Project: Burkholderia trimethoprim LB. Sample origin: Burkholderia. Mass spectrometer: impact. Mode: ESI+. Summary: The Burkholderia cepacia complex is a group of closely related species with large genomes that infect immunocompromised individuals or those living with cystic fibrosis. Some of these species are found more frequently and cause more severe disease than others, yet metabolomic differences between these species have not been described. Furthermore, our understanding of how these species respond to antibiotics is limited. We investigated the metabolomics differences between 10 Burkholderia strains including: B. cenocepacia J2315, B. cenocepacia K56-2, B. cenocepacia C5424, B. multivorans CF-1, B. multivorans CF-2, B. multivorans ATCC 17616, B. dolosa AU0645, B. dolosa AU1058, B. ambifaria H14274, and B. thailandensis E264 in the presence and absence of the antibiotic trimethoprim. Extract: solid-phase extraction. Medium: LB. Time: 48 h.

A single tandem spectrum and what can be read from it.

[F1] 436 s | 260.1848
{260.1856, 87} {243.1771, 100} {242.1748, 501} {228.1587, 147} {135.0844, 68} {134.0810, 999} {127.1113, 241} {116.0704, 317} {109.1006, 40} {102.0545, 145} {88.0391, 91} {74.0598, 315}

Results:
F1 (260.1848): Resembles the [M+H]+ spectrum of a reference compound (CCCCCCCC(=O)NC(CCO)C(=O)O, m/z 246.1700); the precursor differs by +CH2. 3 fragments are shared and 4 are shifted. Formula C13H25NO4, [M+H]+. Suggests one more CH2 (methylated form or homolog). The scaffold is a hypothesis.
Peak assignments: 260.1856 precursor | 242.1748 C13H24NO3+ (loss of H2O) | 228.1587 C12H22NO3+ (loss of CH4O) | 134.0810 C5H12NO3+ (loss of C8H14O) | 127.1113 C8H15O+ (loss of C5H11NO3) | 116.0704 C5H10NO2+ (loss of C8H16O2) | 109.1006 C8H13+ (loss of C5H13NO4) | 102.0545 C4H8NO2+ (loss of C9H18O2) | 88.0391 C3H6NO2+ (loss of C10H20O2) | 74.0598 C3H8NO+ (loss of C10H18O3)
